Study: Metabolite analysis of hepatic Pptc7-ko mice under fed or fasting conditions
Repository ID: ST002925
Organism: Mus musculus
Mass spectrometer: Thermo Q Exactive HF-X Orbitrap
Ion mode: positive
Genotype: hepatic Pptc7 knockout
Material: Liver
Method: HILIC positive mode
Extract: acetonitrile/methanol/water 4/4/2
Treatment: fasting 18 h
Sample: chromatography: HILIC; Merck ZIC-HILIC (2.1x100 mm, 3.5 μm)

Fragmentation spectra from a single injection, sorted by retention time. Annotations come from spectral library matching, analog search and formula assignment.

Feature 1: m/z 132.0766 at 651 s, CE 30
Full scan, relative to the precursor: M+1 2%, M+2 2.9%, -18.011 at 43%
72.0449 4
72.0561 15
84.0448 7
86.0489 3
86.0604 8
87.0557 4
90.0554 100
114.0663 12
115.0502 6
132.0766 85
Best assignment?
Level 3: C4H9N3O2 | [M+H]+ | Creatine or isomer | CN(CC(=O)O)C(=N)N.
Peak assignments: m/z 132.0766 C4H10N3O2+ (precursor) | m/z 115.0502 C4H7N2O2+ | m/z 114.0663 C4H8N3O+ | m/z 90.0554 C3H8NO2+ | m/z 87.0557 C3H7N2O+

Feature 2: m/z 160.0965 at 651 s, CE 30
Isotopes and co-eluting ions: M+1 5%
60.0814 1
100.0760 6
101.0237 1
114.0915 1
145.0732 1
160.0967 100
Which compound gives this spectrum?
Tentative composition C7H14NO3+. Confidence 0.78.
Peak assignments: m/z 160.0967 C7H14NO3+ (precursor) | m/z 114.0915 C6H12NO+ | m/z 101.0237 C4H5O3+ | m/z 100.0760 C5H10NO+ | m/z 60.0814 C3H10N+

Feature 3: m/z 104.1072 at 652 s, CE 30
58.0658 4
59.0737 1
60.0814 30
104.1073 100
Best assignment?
Best structure, with high confidence: Choline, C[N+](C)(C)CCO (C5H14NO, [M]+). Likely class: Organonitrogen compounds. Confidence 0.93.
Peak assignments: m/z 104.1073 C5H14NO+ (precursor) | m/z 60.0814 C3H10N+ protonated trimethylamine | m/z 58.0658 C3H8N+ dimethyliminium
Structure candidates for C5H14NO [M]+, most likely first: Choline, C[N+](C)(C)CCO: 0.93 | not listed: 0.07

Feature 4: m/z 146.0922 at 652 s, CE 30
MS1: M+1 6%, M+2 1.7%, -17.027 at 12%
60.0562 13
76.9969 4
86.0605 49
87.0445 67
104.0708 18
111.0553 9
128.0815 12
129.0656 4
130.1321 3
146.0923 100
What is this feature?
[M+H]+, C5H11N3O2, N=C(N)NCCCC(=O)O, 4-guanidinobutanoic acid [level 2].
Peak assignments: m/z 146.0923 C5H12N3O2+ (precursor) | m/z 129.0656 C5H9N2O2+ | m/z 128.0815 C5H10N3O+ | m/z 111.0553 C5H7N2O+ | m/z 104.0708 C4H10NO2+ | m/z 87.0445 C4H7O2+ from *CCCC(=O)O | m/z 86.0605 C4H8NO+

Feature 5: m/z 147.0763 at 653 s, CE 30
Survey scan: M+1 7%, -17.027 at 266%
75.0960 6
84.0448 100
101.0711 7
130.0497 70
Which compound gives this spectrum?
Best structure, with high confidence: Glutamine, NC(=O)CCC(N)C(=O)O (C5H10N2O3, [M+H]+). Confidence 0.91.
Peak assignments: m/z 130.0497 C5H8NO3+ | m/z 101.0711 C4H9N2O+ | m/z 84.0448 C4H6NO+
Structure candidates for C5H10N2O3 [M+H]+, most likely first: Glutamine, NC(=O)CCC(N)C(=O)O: 0.91 | not listed: 0.09

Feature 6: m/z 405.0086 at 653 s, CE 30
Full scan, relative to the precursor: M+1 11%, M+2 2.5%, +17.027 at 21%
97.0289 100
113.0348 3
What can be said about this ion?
[M+H]+, C9H14N2O12P2, O=c1ccn(C2OC(COP(=O)(O)OP(=O)(O)O)C(O)C2O)c(=O)[nH]1, Uridine 5'-diphosphate [level 2].
Peak assignments: m/z 113.0348 C4H5N2O2+ from *n1ccc(=O)[nH]c1=O | m/z 97.0289 C5H5O2+

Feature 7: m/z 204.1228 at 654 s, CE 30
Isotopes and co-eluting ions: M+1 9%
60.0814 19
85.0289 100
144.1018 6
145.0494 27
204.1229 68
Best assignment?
The ion is C9H18NO4+. Confidence 1.00.
Peak assignments: m/z 204.1229 C9H18NO4+ (precursor) | m/z 145.0494 C6H9O4+ | m/z 144.1018 C7H14NO2+ | m/z 85.0289 C4H5O2+ | m/z 60.0814 C3H10N+

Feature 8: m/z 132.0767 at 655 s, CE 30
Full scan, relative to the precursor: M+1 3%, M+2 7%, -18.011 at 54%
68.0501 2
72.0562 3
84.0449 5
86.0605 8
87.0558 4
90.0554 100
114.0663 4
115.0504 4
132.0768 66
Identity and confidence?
C4H9N3O2, seen as [M+H]+. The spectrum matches Creatine, CN(CC(=O)O)C(=N)N (MSI level 2).
Peak assignments: m/z 132.0768 C4H10N3O2+ (precursor) | m/z 115.0504 C4H7N2O2+ | m/z 114.0663 C4H8N3O+ | m/z 90.0554 C3H8NO2+ | m/z 87.0558 C3H7N2O+

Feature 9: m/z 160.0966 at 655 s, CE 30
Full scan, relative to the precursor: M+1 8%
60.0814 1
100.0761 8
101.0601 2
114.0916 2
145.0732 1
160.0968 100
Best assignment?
The ion is C7H14NO3+. Confidence 0.98.
Peak assignments: m/z 160.0968 C7H14NO3+ (precursor) | m/z 114.0916 C6H12NO+ | m/z 101.0601 C5H9O2+ | m/z 100.0761 C5H10NO+ | m/z 60.0814 C3H10N+

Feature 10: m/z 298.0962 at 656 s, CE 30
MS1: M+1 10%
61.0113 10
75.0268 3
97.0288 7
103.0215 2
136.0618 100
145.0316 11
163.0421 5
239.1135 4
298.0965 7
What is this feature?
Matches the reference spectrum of 5'-methylthioadenosine. Formula C11H15N5O3S, ion [M+H]+, structure CSCC1OC(n2cnc3c(N)ncnc32)C(O)C1O.
Peak assignments: m/z 298.0965 C11H16N5O3S+ (precursor) | m/z 163.0421 C6H11O3S+ from *C1OC(CSC)C(O)C1O | m/z 145.0316 C6H9O2S+ | m/z 136.0618 C5H6N5+ protonated adenine | m/z 103.0215 C4H7OS+ | m/z 97.0288 C5H5O2+ | m/z 75.0268 C3H7S+ | m/z 61.0113 C2H5S+

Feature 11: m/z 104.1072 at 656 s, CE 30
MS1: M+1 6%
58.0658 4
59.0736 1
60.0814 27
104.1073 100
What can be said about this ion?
Best structure, with high confidence: Choline, C[N+](C)(C)CCO (C5H14NO, [M]+). Confidence 0.93.
Peak assignments: m/z 104.1073 C5H14NO+ (precursor) | m/z 60.0814 C3H10N+ protonated trimethylamine | m/z 58.0658 C3H8N+ dimethyliminium
Structure candidates for C5H14NO [M]+, most likely first: Choline, C[N+](C)(C)CCO: 0.93 | not listed: 0.07

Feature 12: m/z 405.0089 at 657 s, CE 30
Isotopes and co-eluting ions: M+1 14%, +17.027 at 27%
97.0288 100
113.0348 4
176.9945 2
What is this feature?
C9H14N2O12P2, seen as [M+H]+. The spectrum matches Uridine 5'-diphosphate, O=c1ccn(C2OC(COP(=O)(O)OP(=O)(O)O)C(O)C2O)c(=O)[nH]1 (MSI level 2).
Peak assignments: m/z 176.9945 C5H6O5P+ | m/z 113.0348 C4H5N2O2+ from *n1ccc(=O)[nH]c1=O | m/z 97.0288 C5H5O2+

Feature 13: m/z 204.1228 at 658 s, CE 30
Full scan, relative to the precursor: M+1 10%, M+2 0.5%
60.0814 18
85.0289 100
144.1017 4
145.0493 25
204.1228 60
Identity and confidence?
The ion is C9H18NO4+. Confidence 1.00.
Peak assignments: m/z 204.1228 C9H18NO4+ (precursor) | m/z 145.0493 C6H9O4+ | m/z 144.1017 C7H14NO2+ | m/z 85.0289 C4H5O2+ | m/z 60.0814 C3H10N+

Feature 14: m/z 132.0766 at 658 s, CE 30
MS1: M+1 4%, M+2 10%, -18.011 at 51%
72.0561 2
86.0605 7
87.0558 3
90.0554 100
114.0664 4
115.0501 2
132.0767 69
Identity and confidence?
C4H9N3O2, seen as [M+H]+. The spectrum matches Creatine, CN(CC(=O)O)C(=N)N (MSI level 2).
Peak assignments: m/z 132.0767 C4H10N3O2+ (precursor) | m/z 115.0501 C4H7N2O2+ | m/z 114.0664 C4H8N3O+ | m/z 90.0554 C3H8NO2+ | m/z 87.0558 C3H7N2O+

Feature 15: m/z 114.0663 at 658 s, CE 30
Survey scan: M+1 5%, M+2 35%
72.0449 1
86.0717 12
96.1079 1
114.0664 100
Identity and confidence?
The ion is C4H8N3O+. Confidence 0.92.
Peak assignments: m/z 114.0664 C4H8N3O+ (precursor) | m/z 86.0717 C3H8N3+ | m/z 72.0449 C3H6NO+
Structure candidates for C4H7N3O [M+H]+, most likely first: Creatinine, CN1CC(=O)NC1=N: 0.27 | not listed: 0.73

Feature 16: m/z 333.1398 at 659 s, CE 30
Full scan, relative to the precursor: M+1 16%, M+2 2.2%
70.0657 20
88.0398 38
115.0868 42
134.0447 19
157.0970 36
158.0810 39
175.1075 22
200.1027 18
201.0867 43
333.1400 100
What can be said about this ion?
Likely formula C12H20N4O7 ([M+H]+, ion C12H21N4O7+). Confidence 0.97.
Peak assignments: m/z 333.1400 C12H21N4O7+ (precursor) | m/z 201.0867 C8H13N2O4+ | m/z 200.1027 C8H14N3O3+ | m/z 175.1075 C7H15N2O3+ | m/z 158.0810 C7H12NO3+ | m/z 157.0970 C7H13N2O2+ | m/z 134.0447 C4H8NO4+ | m/z 115.0868 C5H11N2O+ | m/z 88.0398 C3H6NO2+ | m/z 70.0657 C4H8N+
Structure candidates for C12H20N4O7 [M+H]+, most likely first: CC(=O)NC(CCCNC(=N)NC(CC(=O)O)C(=O)O)C(=O)O (in silico): 0.22 | not listed: 0.78

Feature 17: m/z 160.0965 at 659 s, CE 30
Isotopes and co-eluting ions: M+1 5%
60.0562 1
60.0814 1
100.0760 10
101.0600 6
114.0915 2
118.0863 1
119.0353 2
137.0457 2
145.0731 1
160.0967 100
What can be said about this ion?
Likely formula C7H13NO3 ([M+H]+, ion C7H14NO3+). Confidence 0.76.
Peak assignments: m/z 160.0967 C7H14NO3+ (precursor) | m/z 118.0863 C5H12NO2+ | m/z 114.0915 C6H12NO+ | m/z 101.0600 C5H9O2+ | m/z 100.0760 C5H10NO+ | m/z 60.0814 C3H10N+

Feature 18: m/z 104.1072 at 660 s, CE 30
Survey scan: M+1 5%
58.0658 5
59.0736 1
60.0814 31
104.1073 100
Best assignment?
Best structure, with high confidence: Choline, C[N+](C)(C)CCO (C5H14NO, [M]+). Confidence 0.93.
Peak assignments: m/z 104.1073 C5H14NO+ (precursor) | m/z 60.0814 C3H10N+ protonated trimethylamine | m/z 58.0658 C3H8N+ dimethyliminium
Structure candidates for C5H14NO [M]+, most likely first: Choline, C[N+](C)(C)CCO: 0.93 | not listed: 0.07

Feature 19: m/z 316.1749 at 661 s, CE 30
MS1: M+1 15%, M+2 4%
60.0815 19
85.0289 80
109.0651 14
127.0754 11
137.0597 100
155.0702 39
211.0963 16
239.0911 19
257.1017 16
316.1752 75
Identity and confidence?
acylcarnitine; CAR 8:2;O2; C15H25NO6; [M+H]+.
Peak assignments: m/z 316.1752 C15H26NO6+ (precursor) | m/z 257.1017 C12H17O6+ | m/z 239.0911 C12H15O5+ | m/z 211.0963 C11H15O4+ | m/z 155.0702 C8H11O3+ | m/z 137.0597 C8H9O2+ | m/z 127.0754 C7H11O2+ | m/z 109.0651 C7H9O+ | m/z 85.0289 C4H5O2+ | m/z 60.0815 C3H10N+

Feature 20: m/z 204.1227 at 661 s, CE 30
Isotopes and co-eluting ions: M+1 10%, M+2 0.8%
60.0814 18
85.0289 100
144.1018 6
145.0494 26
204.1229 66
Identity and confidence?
The ion is C9H18NO4+. Confidence 1.00.
Peak assignments: m/z 204.1229 C9H18NO4+ (precursor) | m/z 145.0494 C6H9O4+ | m/z 144.1018 C7H14NO2+ | m/z 85.0289 C4H5O2+ | m/z 60.0814 C3H10N+

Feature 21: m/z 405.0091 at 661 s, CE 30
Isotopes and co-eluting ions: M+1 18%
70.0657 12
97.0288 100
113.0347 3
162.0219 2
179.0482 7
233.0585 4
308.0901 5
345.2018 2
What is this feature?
C9H14N2O12P2, seen as [M+H]+. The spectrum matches Uridine 5'-diphosphate, O=c1ccn(C2OC(COP(=O)(O)OP(=O)(O)O)C(O)C2O)c(=O)[nH]1 (MSI level 2).
Peak assignments: m/z 113.0347 C4H5N2O2+ from *n1ccc(=O)[nH]c1=O | m/z 97.0288 C5H5O2+

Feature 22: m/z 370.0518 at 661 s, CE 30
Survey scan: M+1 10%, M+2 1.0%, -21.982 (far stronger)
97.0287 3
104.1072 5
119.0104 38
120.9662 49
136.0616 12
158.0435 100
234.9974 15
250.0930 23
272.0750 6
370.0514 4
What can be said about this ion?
Level 2: adenosine 5'-monophosphate | C10H14N5O7P | [M+Na]+ | Nc1ncnc2c1ncn2C1OC(COP(=O)(O)O)C(O)C1O.
Peak assignments: m/z 370.0514 C10H14N5NaO7P+ (precursor) | m/z 234.9974 C5H9NaO7P+ | m/z 158.0435 C5H5N5Na+ | m/z 136.0616 C5H6N5+ protonated adenine | m/z 119.0104 C5H4NaO2+ | m/z 97.0287 C5H5O2+

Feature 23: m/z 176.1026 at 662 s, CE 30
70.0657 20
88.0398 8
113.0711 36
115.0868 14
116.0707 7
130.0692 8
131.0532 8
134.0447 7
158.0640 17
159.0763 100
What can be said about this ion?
Tentative: Citrulline (C6H13N3O3, [M+H]+), N(CCCC(N)C(=O)O)C(N)=O, or a close isomer.
Peak assignments: m/z 159.0763 C6H11N2O3+ | m/z 116.0707 C5H10NO2+ | m/z 115.0868 C5H11N2O+ | m/z 113.0711 C5H9N2O+ | m/z 70.0657 C4H8N+

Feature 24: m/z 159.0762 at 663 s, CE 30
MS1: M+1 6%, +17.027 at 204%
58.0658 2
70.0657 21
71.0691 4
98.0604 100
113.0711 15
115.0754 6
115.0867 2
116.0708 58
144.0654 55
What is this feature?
The ion is C6H11N2O3+. Confidence 1.00.
Peak assignments: m/z 116.0708 C5H10NO2+ | m/z 113.0711 C5H9N2O+ | m/z 98.0604 C5H8NO+ | m/z 70.0657 C4H8N+

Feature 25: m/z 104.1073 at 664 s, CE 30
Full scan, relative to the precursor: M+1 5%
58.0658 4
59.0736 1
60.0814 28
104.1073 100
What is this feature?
Best structure, with high confidence: Choline, C[N+](C)(C)CCO (C5H14NO, [M]+). Confidence 0.93.
Peak assignments: m/z 104.1073 C5H14NO+ (precursor) | m/z 60.0814 C3H10N+ protonated trimethylamine | m/z 58.0658 C3H8N+ dimethyliminium
Structure candidates for C5H14NO [M]+, most likely first: Choline, C[N+](C)(C)CCO: 0.93 | not listed: 0.07

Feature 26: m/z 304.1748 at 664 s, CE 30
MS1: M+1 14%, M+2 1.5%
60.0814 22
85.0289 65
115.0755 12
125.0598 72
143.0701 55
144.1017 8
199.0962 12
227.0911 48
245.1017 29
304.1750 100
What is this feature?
Lipid: CAR 7:1;O2 (C14H25NO6, [M+H]+).
Peak assignments: m/z 304.1750 C14H26NO6+ (precursor) | m/z 245.1017 C11H17O6+ | m/z 227.0911 C11H15O5+ | m/z 199.0962 C10H15O4+ | m/z 144.1017 C7H14NO2+ | m/z 143.0701 C7H11O3+ | m/z 125.0598 C7H9O2+ | m/z 115.0755 C6H11O2+ | m/z 85.0289 C4H5O2+ | m/z 60.0814 C3H10N+

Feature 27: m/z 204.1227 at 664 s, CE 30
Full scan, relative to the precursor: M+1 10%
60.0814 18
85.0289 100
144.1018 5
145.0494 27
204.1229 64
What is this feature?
The ion is C9H18NO4+. Confidence 1.00.
Peak assignments: m/z 204.1229 C9H18NO4+ (precursor) | m/z 145.0494 C6H9O4+ | m/z 144.1018 C7H14NO2+ | m/z 85.0289 C4H5O2+ | m/z 60.0814 C3H10N+

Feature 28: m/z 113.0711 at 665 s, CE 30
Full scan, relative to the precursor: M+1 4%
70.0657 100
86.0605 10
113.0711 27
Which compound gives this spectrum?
The ion is C5H9N2O+. May be an in-source fragment. Confidence 1.00.
Peak assignments: m/z 113.0711 C5H9N2O+ (precursor) | m/z 86.0605 C4H8NO+ | m/z 70.0657 C4H8N+

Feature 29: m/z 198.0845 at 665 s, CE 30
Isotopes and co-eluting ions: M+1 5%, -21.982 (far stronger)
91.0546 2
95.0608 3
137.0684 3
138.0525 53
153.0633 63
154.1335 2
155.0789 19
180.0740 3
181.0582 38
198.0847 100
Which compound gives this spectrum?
Neutral formula C6H13N3O3 ([M+Na]+); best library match Citrulline, SMILES NC(=O)NCCCC(N)C(=O)O.
Peak assignments: m/z 198.0847 C6H13N3NaO3+ (precursor) | m/z 181.0582 C6H10N2NaO3+ | m/z 180.0740 C6H11N3NaO2+ | m/z 155.0789 C5H12N2NaO2+ | m/z 153.0633 C5H10N2NaO2+ | m/z 138.0525 C5H9NNaO2+ | m/z 137.0684 C5H10N2NaO+

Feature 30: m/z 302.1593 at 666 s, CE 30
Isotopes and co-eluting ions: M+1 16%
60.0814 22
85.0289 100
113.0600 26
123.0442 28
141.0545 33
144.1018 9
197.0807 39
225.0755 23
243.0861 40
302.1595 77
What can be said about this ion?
Lipid: CAR 7:2;O2 (C14H23NO6, [M+H]+).
Peak assignments: m/z 302.1595 C14H24NO6+ (precursor) | m/z 243.0861 C11H15O6+ | m/z 225.0755 C11H13O5+ | m/z 197.0807 C10H13O4+ | m/z 144.1018 C7H14NO2+ | m/z 141.0545 C7H9O3+ | m/z 123.0442 C7H7O2+ | m/z 113.0600 C6H9O2+ | m/z 85.0289 C4H5O2+ | m/z 60.0814 C3H10N+

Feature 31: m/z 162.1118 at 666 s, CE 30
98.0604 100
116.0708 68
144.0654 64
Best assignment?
The ion is C7H16NO3+. Confidence 1.00.
Peak assignments: m/z 116.0708 C5H10NO2+ | m/z 98.0604 C5H8NO+

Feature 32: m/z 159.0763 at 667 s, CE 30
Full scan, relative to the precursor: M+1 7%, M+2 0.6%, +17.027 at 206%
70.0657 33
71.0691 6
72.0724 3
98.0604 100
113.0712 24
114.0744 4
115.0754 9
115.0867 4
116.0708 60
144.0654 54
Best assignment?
The ion is C6H11N2O3+. Confidence 1.00.
Peak assignments: m/z 116.0708 C5H10NO2+ | m/z 113.0712 C5H9N2O+ | m/z 98.0604 C5H8NO+ | m/z 70.0657 C4H8N+

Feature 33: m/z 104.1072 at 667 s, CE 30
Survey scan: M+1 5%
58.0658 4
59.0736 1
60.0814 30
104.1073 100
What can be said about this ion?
Best structure, with high confidence: Choline, C[N+](C)(C)CCO (C5H14NO, [M]+). Confidence 0.93.
Peak assignments: m/z 104.1073 C5H14NO+ (precursor) | m/z 60.0814 C3H10N+ protonated trimethylamine | m/z 58.0658 C3H8N+ dimethyliminium
Structure candidates for C5H14NO [M]+, most likely first: Choline, C[N+](C)(C)CCO: 0.93 | not listed: 0.07

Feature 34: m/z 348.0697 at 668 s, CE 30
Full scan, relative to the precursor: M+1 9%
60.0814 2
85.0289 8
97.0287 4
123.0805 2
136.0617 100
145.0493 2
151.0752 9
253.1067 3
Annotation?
The ion is C10H15N5O7P+. Likely class: Purine nucleotides. Confidence 1.00.
Peak assignments: m/z 136.0617 C5H6N5+ | m/z 97.0287 C5H5O2+ | m/z 85.0289 C4H5O2+

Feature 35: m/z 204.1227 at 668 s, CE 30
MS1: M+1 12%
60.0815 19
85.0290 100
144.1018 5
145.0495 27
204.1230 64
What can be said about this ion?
The ion is C9H18NO4+. Confidence 1.00.
Peak assignments: m/z 204.1230 C9H18NO4+ (precursor) | m/z 145.0495 C6H9O4+ | m/z 144.1018 C7H14NO2+ | m/z 85.0290 C4H5O2+ | m/z 60.0815 C3H10N+

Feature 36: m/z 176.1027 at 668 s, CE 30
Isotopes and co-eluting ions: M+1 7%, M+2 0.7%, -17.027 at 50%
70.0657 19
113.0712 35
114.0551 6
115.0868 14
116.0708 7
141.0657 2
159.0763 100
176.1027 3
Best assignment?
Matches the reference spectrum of Citrulline. Formula C6H13N3O3, ion [M+H]+, structure NC(=O)NCCCC(N)C(=O)O.
Peak assignments: m/z 176.1027 C6H14N3O3+ (precursor) | m/z 159.0763 C6H11N2O3+ | m/z 141.0657 C6H9N2O2+ | m/z 116.0708 C5H10NO2+ from *CCCC(N)C(=O)O | m/z 115.0868 C5H11N2O+ | m/z 114.0551 C5H8NO2+ | m/z 113.0712 C5H9N2O+ | m/z 70.0657 C4H8N+

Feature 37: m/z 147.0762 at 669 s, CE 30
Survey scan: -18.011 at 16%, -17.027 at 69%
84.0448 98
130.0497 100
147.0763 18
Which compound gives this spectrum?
The ion is C5H11N2O3+. Confidence 0.99.
Peak assignments: m/z 147.0763 C5H11N2O3+ (precursor) | m/z 130.0497 C5H8NO3+ | m/z 84.0448 C4H6NO+
Structure candidates for C5H10N2O3 [M+H]+, most likely first: Glutamine, NC(=O)CCC(N)C(=O)O: 0.14 | not listed: 0.86

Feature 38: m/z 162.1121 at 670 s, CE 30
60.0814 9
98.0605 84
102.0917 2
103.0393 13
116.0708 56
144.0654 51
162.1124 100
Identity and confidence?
The ion is C7H16NO3+. Confidence 1.00.
Peak assignments: m/z 162.1124 C7H16NO3+ (precursor) | m/z 116.0708 C5H10NO2+ | m/z 103.0393 C4H7O3+ | m/z 98.0605 C5H8NO+ | m/z 60.0814 C3H10N+
